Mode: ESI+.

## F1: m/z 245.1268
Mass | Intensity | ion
154.0750 | 9999 | 
120.0807 | 6469 | C8H10N+
121.0847 | 1324 | 
245.1270 | 1236 | precursor
153.0670 | 1003 | C7H9N2O2+ (C7H8 lost)
172.1138 | 930 | 
98.0609 | 896 | C5H8NO+
170.0967 | 788 | C12H12N+ (C2H5NO2 lost)
103.0532 | 735 | C8H7+
131.0537 | 682 | 
98.0436 | 632 | 
173.1150 | 501 | 
130.0847 | 478 | C6H12NO2+
155.0747 | 475 | 
218.1353 | 463 | 
200.0630 | 440 | 
217.1299 | 440 | 
181.0915 | 425 | 
Result: Ion C14H17N2O2+, likely [M+H]+ of C14H16N2O2; structure open. Likely class: Carboxylic acids and derivatives. tR 3.1 min.
Ranked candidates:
- cyclo(L-Phe-D-Pro), O=C1NC(Cc2ccccc2)C(=O)N2CCCC12 as [M+H]+, p=0.28
- Prolylyphenylalanine, O=C(O)C(Cc1ccccc1)NC(=O)C1CCCN1 as [M+H-H2O]+, p=0.04
- not listed, p=0.68

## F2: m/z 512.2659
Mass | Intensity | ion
126.0216 | 9999 | C2H8NO3S+
369.2394 | 6332 | C24H33O3+
351.2284 | 6254 | C24H31O2+
353.2450 | 5351 | C24H33O2+
476.2455 | 4980 | C26H38NO5S+ (2 H2O lost)
335.2356 | 4758 | C24H31O+
333.2196 | 4506 | C24H29O+
479.2892 | 4453 | 
159.1160 | 4360 | C12H15+
460.2468 | 3740 | 
208.0636 | 3733 | C7H14NO4S+
494.2585 | 3696 | C26H40NO6S+ (H2O lost)
458.2422 | 3081 | 
371.2554 | 2905 | C24H35O3+
145.0990 | 2702 | C11H13+
157.0999 | 2688 | C12H13+
147.1183 | 2627 | 
199.1483 | 2622 | C15H19+
Result: The ion is C26H42NO7S+. Likely class: Steroids and steroid derivatives. tR 3.8 min.

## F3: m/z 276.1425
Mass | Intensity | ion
230.1380 | 9999 | C11H20NO4+ (CH2O2 lost)
212.1274 | 4130 | C11H18NO3+ (CH2O2 + H2O lost)
161.0681 | 2380 | 
258.1318 | 2015 | C12H20NO5+ (H2O lost)
192.0630 | 1349 | 
276.1408 | 1242 | precursor
231.1432 | 1221 | 
97.0269 | 1128 | C5H5O2+
128.1048 | 1122 | 
143.0580 | 958 | 
154.0504 | 917 | 
164.1086 | 771 | C10H14NO+
164.0676 | 755 | 
112.0418 | 649 | 
144.0993 | 599 | 
98.0954 | 570 | C6H12N+
140.1093 | 552 | 
170.1186 | 540 | C9H16NO2+
Result: The ion is C12H22NO6+. Likely class: Carboxylic acids and derivatives. tR 0.4 min.
Ranked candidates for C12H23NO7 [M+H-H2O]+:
- CC(C)CC(NCC(=O)C(O)C(O)C(O)CO)C(=O)O, p=0.17
- CC(C)CC(NC(C=O)C(O)C(O)C(O)CO)C(=O)O, p=0.16
- not listed, p=0.67

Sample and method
Source given for the study: animalia
Mass spectrometer: maXis
Preparation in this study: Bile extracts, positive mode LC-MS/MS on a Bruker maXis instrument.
Method: positive mode LC-MS/MS, maXis
Material: bile
Study: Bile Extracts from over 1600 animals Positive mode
Keywords: Bile Acids, Animals, Bile Salts
